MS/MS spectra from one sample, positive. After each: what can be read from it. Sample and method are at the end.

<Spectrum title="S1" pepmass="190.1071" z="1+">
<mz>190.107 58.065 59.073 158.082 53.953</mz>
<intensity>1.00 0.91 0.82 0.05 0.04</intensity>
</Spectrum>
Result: Composition C8H16NO4+; not identified further. Estimated probability 1.00. Retention 3.4 min. CE 50.

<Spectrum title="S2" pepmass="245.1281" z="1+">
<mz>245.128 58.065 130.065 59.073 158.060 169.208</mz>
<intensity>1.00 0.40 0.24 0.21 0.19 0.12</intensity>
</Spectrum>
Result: Composition C14H17N2O2+; not identified further. Estimated probability 1.00. Retention 3.1 min. CE 50.

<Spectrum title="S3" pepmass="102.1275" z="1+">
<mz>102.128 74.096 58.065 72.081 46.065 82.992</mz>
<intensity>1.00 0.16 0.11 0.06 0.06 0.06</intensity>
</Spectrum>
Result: Composition C6H16N+; not identified further. Estimated probability 1.00. Retention 2.8 min. CE 50.

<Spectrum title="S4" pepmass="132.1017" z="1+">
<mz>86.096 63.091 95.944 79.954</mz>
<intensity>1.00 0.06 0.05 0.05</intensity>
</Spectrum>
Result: Ion C6H14NO2+, likely [M+H]+ of C6H13NO2; structure open. Estimated probability 0.92. Retention 3.0 min. CE 50.
Chance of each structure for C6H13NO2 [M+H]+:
Isoleucine, CCC(C)C(N)C(=O)O (0.30)
Leucine, CC(C)CC(N)C(=O)O (0.04)
something else (0.66)

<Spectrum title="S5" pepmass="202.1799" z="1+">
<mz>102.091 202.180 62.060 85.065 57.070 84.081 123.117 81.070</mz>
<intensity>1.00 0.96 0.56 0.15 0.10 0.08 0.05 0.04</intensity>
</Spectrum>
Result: Marker ions: 84.081 tetrahydropyridinium (piperidine type). [M+H]+, C11H23NO2, OC1CC(C)(C)N(CCO)C(C)(C)C1, 4-Hydroxy-1-(2-hydroxyethyl)-2,2,6,6-tetramethylpiperidine [level 2]. Retention 3.0 min. CE 50.

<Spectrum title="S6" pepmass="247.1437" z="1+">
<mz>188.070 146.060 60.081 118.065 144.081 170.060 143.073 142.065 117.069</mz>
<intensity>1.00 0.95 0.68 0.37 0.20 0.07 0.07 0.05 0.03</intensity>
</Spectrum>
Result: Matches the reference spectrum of Hypaphorine. Formula C14H18N2O2, ion [M+H]+, structure C[N+](C)(C)C(Cc1c[nH]c2ccccc12)C(=O)[O-]. Regioisomers cannot be ruled out by MS2. Retention 3.1 min. CE 50.

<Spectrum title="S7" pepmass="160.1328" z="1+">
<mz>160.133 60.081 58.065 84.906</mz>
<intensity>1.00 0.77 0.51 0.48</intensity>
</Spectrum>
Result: Composition C8H18NO2+; not identified further. Estimated probability 0.99. Retention 3.5 min. CE 50.

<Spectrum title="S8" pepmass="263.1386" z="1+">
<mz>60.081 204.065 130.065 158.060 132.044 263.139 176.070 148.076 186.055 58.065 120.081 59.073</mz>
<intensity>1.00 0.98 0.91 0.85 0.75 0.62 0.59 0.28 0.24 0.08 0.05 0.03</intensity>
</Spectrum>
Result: Fragment formulas: 204.065 C11H10NO3+, 176.070 C10H10NO2+, 158.060 C10H8NO+, 132.044 C8H6NO+, 130.065 C9H8N+, 60.081 C3H10N+. Composition C14H19N2O3+; not identified further. Estimated probability 1.00. Retention 3.1 min. CE 50.
Chance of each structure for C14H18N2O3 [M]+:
C[N+](C)(C)C(Cc1c[nH]c2ccc(O)cc12)C(=O)[O-] (0.30)
something else (0.70)

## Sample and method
Organism or sample type: Homo sapiens (uninfected)
Mass spectrometer: Thermo Orbitrap Exploris 240
Health: uninfected
Treatment: vehicle (DMSO)
Time: 12 h
Material: red blood cells
Sample: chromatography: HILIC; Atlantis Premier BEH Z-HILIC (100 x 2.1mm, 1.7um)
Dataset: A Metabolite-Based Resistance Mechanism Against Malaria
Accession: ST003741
